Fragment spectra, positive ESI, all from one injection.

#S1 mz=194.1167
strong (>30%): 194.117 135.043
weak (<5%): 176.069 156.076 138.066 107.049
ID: Composition C11H16NO2+; not identified further. (p = 0.99). Eluted at 0.9 min.
Peak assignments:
m/z 107.049 C7H7O+ (loss of C4H9NO)
m/z 135.043 C8H7O2+ (loss of C3H9N)
m/z 194.117 C11H16NO2+ (precursor)

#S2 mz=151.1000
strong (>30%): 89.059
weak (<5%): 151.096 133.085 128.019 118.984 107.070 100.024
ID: No confident match or formula. Eluted at 0.9 min.

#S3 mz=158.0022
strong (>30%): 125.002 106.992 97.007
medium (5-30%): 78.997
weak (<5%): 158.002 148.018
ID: No annotation. Eluted at 1.1 min.

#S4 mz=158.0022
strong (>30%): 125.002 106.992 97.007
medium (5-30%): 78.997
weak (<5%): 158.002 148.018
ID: No annotation. Eluted at 1.4 min.

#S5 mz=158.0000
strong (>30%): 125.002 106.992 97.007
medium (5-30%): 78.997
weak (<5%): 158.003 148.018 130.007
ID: Unassigned. Eluted at 2.1 min.

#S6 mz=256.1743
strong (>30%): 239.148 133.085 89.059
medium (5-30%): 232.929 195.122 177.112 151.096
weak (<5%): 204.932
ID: Formula C10H22O6, ion [M+NH4]+. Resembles pentaethylene glycol (OCCOCCOCCOCCOCCO) but not peak for peak; possibly an isomer. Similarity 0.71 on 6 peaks. Eluted at 2.1 min.
Peak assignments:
m/z 89.059 C4H9O2+
m/z 133.085 C6H13O3+
m/z 177.112 C8H17O4+ (loss of C2H9NO2)

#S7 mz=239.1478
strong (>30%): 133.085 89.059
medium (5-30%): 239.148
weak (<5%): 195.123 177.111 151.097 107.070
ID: Composition C10H23O6+; not identified further. Class: Organooxygen compounds. May be an in-source fragment. (p = 1.00). Eluted at 2.2 min.
Peak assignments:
m/z 89.059 C4H9O2+
m/z 133.085 C6H13O3+
m/z 239.148 C10H23O6+ (precursor)

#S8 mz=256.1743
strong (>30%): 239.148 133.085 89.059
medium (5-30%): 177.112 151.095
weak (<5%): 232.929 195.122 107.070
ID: pentaethylene glycol, OCCOCCOCCOCCOCCO; C10H22O6, [M+NH4]+. No standard was run. Class: Organooxygen compounds. (p = 0.91). Eluted at 2.2 min.
Peak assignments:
m/z 89.059 C4H9O2+
m/z 133.085 C6H13O3+
m/z 151.095 C6H15O4+
m/z 177.112 C8H17O4+ (loss of C2H9NO2)
m/z 195.122 C8H19O5+ (loss of C2H7NO)
m/z 239.148 C10H23O6+ (loss of NH3)
Possible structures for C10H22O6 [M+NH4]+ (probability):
pentaethylene glycol, OCCOCCOCCOCCOCCO, p=0.91
other, p=0.09

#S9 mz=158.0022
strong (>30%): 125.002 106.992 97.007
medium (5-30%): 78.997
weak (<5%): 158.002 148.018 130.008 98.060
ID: Not annotated. Eluted at 2.3 min.

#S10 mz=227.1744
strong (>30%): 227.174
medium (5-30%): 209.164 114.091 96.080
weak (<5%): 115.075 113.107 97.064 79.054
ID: Composition C12H23N2O2+; not identified further. (p = 0.99). Eluted at 2.4 min.
Peak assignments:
m/z 79.054 C6H7+
m/z 96.080 C6H10N+
m/z 113.107 C6H13N2+
m/z 114.091 C6H12NO+
m/z 115.075 C6H11O2+
m/z 209.164 C12H21N2O+ (loss of H2O)
m/z 227.174 C12H23N2O2+ (precursor)

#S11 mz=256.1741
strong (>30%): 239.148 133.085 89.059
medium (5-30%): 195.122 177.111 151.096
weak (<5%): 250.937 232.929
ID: pentaethylene glycol, OCCOCCOCCOCCOCCO; C10H22O6, [M+NH4]+. No standard was run. Class: Organooxygen compounds. (p = 0.91). Eluted at 2.4 min.
Peak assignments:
m/z 89.059 C4H9O2+
m/z 133.085 C6H13O3+
m/z 151.096 C6H15O4+
m/z 177.111 C8H17O4+ (loss of C2H9NO2)
m/z 195.122 C8H19O5+ (loss of C2H7NO)
m/z 239.148 C10H23O6+ (loss of NH3)
Possible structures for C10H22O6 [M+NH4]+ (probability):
pentaethylene glycol, OCCOCCOCCOCCOCCO, p=0.91
other, p=0.09

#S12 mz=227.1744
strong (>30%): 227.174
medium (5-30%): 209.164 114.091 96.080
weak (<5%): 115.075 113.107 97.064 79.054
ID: Composition C12H23N2O2+; not identified further. (p = 0.99). Eluted at 2.5 min.
Peak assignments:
m/z 79.054 C6H7+
m/z 96.080 C6H10N+
m/z 113.107 C6H13N2+
m/z 114.091 C6H12NO+
m/z 209.164 C12H21N2O+ (loss of H2O)
m/z 227.174 C12H23N2O2+ (precursor)

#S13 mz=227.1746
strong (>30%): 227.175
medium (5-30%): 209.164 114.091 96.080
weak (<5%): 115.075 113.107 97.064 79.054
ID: Composition C12H23N2O2+; not identified further. (p = 0.99). Eluted at 2.6 min.
Peak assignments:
m/z 79.054 C6H7+
m/z 96.080 C6H10N+
m/z 113.107 C6H13N2+
m/z 114.091 C6H12NO+
m/z 115.075 C6H11O2+
m/z 209.164 C12H21N2O+ (loss of H2O)
m/z 227.175 C12H23N2O2+ (precursor)

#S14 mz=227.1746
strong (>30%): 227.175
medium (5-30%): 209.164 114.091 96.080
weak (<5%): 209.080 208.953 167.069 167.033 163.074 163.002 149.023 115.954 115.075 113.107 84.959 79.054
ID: Composition C12H23N2O2+; not identified further. (p = 1.00). Eluted at 2.6 min.
Peak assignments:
m/z 79.054 C6H7+
m/z 96.080 C6H10N+
m/z 113.107 C6H13N2+
m/z 114.091 C6H12NO+
m/z 209.164 C12H21N2O+ (loss of H2O)
m/z 227.175 C12H23N2O2+ (precursor)

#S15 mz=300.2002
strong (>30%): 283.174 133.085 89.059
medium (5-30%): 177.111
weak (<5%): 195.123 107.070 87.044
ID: Hexaethylene glycol, OCCOCCOCCOCCOCCOCCO; C12H26O7, [M+NH4]+. No standard was run. Class: Organooxygen compounds. (p = 0.95). Eluted at 2.7 min.
Peak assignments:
m/z 89.059 C4H9O2+
m/z 133.085 C6H13O3+
m/z 283.174 C12H27O7+ (loss of NH3)
Possible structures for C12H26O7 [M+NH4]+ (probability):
Hexaethylene glycol, OCCOCCOCCOCCOCCOCCO, p=0.95
other, p=0.05

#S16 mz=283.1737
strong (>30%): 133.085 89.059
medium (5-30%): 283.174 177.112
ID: C12H26O7, seen as [M+H]+. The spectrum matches Hexaethylene glycol, OCCOCCOCCOCCOCCOCCO (MSI level 2). Belongs to Organooxygen compounds. Eluted at 2.8 min.
Peak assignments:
m/z 89.059 C4H9O2+
m/z 133.085 C6H13O3+
m/z 177.112 C8H17O4+
m/z 283.174 C12H27O7+ (precursor)

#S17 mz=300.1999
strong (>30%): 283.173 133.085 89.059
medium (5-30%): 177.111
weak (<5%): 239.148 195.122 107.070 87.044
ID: Hexaethylene glycol, OCCOCCOCCOCCOCCOCCO; C12H26O7, [M+NH4]+. No standard was run. Class: Organooxygen compounds. (p = 0.95). Eluted at 2.9 min.
Peak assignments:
m/z 89.059 C4H9O2+
m/z 133.085 C6H13O3+
m/z 283.173 C12H27O7+ (loss of NH3)
Possible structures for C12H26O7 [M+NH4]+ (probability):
Hexaethylene glycol, OCCOCCOCCOCCOCCOCCO, p=0.95
other, p=0.05

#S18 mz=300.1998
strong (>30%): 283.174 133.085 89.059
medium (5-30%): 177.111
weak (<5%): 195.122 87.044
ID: Hexaethylene glycol, OCCOCCOCCOCCOCCOCCO; C12H26O7, [M+NH4]+. No standard was run. Class: Organooxygen compounds. (p = 0.95). Eluted at 2.9 min.
Peak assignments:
m/z 89.059 C4H9O2+
m/z 133.085 C6H13O3+
m/z 195.122 C8H19O5+
m/z 283.174 C12H27O7+ (loss of NH3)
Possible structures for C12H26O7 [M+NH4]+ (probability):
Hexaethylene glycol, OCCOCCOCCOCCOCCOCCO, p=0.95
other, p=0.05

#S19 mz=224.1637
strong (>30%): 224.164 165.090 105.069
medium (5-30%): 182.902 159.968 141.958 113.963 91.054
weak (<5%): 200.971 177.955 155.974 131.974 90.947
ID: Composition C13H22NO2+; not identified further. (p = 1.00). Eluted at 3.1 min.
Peak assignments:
m/z 91.054 C7H7+
m/z 105.069 C8H9+
m/z 165.090 C10H13O2+ (loss of C3H9N)
m/z 224.164 C13H22NO2+ (precursor)

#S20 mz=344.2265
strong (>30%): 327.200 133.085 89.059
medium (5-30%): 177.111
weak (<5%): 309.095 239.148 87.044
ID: heptaethylene glycol, OCCOCCOCCOCCOCCOCCOCCO; C14H30O8, [M+NH4]+. No standard was run. Class: Organooxygen compounds. (p = 0.96). Eluted at 3.1 min.
Peak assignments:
m/z 87.044 C4H7O2+
m/z 89.059 C4H9O2+
m/z 133.085 C6H13O3+
m/z 177.111 C8H17O4+
m/z 327.200 C14H31O8+ (loss of NH3)
Possible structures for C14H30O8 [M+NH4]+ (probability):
heptaethylene glycol, OCCOCCOCCOCCOCCOCCOCCO, p=0.96
other, p=0.04

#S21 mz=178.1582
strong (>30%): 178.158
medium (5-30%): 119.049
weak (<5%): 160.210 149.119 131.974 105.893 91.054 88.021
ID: Not annotated. Eluted at 3.3 min.

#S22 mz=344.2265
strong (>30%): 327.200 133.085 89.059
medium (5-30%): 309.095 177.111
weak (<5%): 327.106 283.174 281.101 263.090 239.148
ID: heptaethylene glycol, OCCOCCOCCOCCOCCOCCOCCO; C14H30O8, [M+NH4]+. No standard was run. Class: Organooxygen compounds. (p = 0.95). Eluted at 3.3 min.
Peak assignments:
m/z 89.059 C4H9O2+
m/z 133.085 C6H13O3+
m/z 177.111 C8H17O4+
m/z 327.200 C14H31O8+ (loss of NH3)
Possible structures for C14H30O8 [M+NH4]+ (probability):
heptaethylene glycol, OCCOCCOCCOCCOCCOCCOCCO, p=0.95
other, p=0.05

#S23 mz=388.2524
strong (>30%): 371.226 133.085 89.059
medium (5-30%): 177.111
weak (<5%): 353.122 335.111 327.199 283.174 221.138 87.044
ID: Octaethylene glycol, OCCOCCOCCOCCOCCOCCOCCOCCO; C16H34O9, [M+NH4]+. No standard was run. Class: Organooxygen compounds. (p = 0.90). Eluted at 3.5 min.
Peak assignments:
m/z 87.044 C4H7O2+
m/z 89.059 C4H9O2+
m/z 133.085 C6H13O3+
m/z 177.111 C8H17O4+
m/z 371.226 C16H35O9+ (loss of NH3)
Possible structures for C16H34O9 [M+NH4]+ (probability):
Octaethylene glycol, OCCOCCOCCOCCOCCOCCOCCOCCO, p=0.90
other, p=0.10

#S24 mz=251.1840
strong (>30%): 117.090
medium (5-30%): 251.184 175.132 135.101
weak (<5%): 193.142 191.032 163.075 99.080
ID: C12H27O5+; most likely C12H26O5 as [M+H]+. No structure assigned. Class: Organooxygen compounds. (p = 0.98). Eluted at 4.4 min.
Peak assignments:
m/z 99.080 C6H11O+
m/z 117.090 C6H13O2+
m/z 135.101 C6H15O3+
m/z 175.132 C9H19O3+ (loss of C3H8O2)
m/z 251.184 C12H27O5+ (precursor)
Possible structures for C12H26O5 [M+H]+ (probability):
CC(O)COCC(C)OC(C)COCC(C)O, p=0.29
Tetrapropylene glycol, CC(O)COC(C)COC(C)COC(C)CO, p=0.18
CC(O)COC(C)COCC(C)OCC(C)O, p=0.17
1-[2-[2-(2-hydroxypropoxy)propoxy]propoxy]propan-2-ol, CC(O)COCC(C)OCC(C)OCC(C)O, p=0.09
3-[3-[3-(3-hydroxypropoxy)propoxy]propoxy]propan-1-ol, OCCCOCCCOCCCOCCCO, p=0.09
other, p=0.18

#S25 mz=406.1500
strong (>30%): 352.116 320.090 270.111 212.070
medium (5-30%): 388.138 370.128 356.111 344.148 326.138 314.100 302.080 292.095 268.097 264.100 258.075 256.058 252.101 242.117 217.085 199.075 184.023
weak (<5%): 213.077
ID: Unknown. Eluted at 4.4 min.

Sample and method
Source given for the study: environmental samples
Instrument: Q Exactive
Study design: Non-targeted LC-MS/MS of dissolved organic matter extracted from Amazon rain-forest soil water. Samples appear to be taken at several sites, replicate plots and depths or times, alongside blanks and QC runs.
Setting: Amazon rain-forest soil
Extract: solid phase extraction (PPL), methanol
Material: soil dissolved organic matter
Method: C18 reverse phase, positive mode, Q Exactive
Data set: Soil DOM
Tags: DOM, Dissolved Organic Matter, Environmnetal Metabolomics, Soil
